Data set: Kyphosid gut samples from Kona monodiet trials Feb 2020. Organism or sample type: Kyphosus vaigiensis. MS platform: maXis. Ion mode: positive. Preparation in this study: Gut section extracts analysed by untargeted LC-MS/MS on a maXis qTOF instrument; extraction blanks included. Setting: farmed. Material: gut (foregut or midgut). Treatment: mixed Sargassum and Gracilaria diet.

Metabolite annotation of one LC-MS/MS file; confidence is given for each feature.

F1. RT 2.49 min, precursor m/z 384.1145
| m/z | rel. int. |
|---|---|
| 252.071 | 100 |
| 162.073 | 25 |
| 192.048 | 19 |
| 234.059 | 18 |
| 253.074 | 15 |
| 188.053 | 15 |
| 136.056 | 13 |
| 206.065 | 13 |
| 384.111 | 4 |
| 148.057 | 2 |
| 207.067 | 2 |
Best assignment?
S-N6-succinyladenosine, C14H17N5O8, [M+H]+, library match (level 2). SMILES c1(NC(CC(=O)O)C(=O)O)ncnc2c1ncn2C1OC(CO)C(O)C1O

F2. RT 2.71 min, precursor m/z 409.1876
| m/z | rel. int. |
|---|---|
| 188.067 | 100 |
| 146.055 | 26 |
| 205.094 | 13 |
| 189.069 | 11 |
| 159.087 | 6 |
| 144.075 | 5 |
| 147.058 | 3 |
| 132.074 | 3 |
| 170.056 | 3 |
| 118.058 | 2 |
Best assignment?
The ion is C22H25N4O4+. Class: Indoles and derivatives.
Possible structures for C11H12N2O2 [2M+H]+ (probability): Tryptophan, NC(Cc1c[nH]c2ccccc12)C(=O)O (30%); not listed (70%)

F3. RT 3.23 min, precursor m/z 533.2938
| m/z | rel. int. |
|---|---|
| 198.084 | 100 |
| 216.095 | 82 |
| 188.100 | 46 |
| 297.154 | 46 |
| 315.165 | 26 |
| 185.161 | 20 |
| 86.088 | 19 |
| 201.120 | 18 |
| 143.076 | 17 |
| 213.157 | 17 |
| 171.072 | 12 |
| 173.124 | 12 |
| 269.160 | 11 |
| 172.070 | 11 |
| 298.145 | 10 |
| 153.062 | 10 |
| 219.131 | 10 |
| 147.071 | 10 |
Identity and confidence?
Ion C22H41N6O9+, likely [M+H]+ of C22H40N6O9; structure open.

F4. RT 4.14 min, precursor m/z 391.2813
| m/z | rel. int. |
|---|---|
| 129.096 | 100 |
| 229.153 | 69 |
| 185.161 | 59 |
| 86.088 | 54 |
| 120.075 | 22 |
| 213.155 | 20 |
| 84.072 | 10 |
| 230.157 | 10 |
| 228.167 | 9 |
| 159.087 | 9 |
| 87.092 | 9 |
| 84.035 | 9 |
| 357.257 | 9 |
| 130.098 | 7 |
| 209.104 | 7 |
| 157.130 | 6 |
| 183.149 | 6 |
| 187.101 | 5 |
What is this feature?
Unassigned.

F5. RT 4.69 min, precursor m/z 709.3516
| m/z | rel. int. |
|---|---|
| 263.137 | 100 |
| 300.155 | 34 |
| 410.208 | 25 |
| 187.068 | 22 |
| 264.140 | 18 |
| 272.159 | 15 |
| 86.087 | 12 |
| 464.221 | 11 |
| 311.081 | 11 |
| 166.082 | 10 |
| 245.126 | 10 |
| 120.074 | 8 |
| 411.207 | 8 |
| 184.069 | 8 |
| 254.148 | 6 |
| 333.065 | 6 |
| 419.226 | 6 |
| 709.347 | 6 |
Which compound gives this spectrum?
Ion C36H49N6O9+, likely [M+H]+ of C36H48N6O9; structure open.

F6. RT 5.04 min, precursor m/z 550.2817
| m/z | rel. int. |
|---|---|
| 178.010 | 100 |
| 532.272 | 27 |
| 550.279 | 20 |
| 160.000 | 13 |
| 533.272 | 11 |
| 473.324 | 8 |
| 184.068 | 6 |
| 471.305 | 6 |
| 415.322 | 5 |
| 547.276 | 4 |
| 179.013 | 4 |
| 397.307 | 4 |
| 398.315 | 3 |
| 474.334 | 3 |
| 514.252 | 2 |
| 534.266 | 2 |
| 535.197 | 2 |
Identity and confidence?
Ion C27H45NNaO7S+, likely [M+Na]+ of C27H45NO7S; structure open. Class: Steroids and steroid derivatives.
Possible structures for C27H45NO7S [M+Na]+ (probability): CC(CCC(=O)NC(CO)CS(=O)(=O)O)C1CCC2C3C(O)CC4CC(=O)CCC4(C)C3CCC12C (in silico) (14%); not listed (86%)

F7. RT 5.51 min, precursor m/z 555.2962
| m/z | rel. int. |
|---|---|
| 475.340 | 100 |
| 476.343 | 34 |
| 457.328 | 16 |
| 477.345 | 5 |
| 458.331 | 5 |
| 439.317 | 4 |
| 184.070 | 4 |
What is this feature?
Ion C27H48NaO8S+, likely [M+Na]+ of C27H48O8S; structure open.

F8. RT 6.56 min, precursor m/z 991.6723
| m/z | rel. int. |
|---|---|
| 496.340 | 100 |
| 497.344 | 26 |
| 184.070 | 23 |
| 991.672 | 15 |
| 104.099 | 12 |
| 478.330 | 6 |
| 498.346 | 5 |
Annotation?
The ion is C48H101N2O14P2+.

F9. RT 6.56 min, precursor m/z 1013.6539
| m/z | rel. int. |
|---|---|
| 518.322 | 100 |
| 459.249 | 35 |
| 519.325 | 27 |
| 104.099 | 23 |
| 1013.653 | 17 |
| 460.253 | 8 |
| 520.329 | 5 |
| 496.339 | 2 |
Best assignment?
The ion is C48H100N2NaO14P2+.

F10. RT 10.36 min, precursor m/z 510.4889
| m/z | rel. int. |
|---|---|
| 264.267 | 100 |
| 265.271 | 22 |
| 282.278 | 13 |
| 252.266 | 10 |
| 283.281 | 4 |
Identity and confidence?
Lipid: Cer 18:1;O2/14:0 (C32H63NO3, [M+H]+). Double-bond positions are not determined.

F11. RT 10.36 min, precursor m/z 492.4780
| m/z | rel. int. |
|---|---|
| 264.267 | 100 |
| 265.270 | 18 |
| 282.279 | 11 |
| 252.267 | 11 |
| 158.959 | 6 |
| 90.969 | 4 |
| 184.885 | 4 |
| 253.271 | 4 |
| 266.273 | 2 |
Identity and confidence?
[M+H-H2O]+ of Cer 18:1;O2/14:0, C32H63NO3 (rule-based lipid annotation).
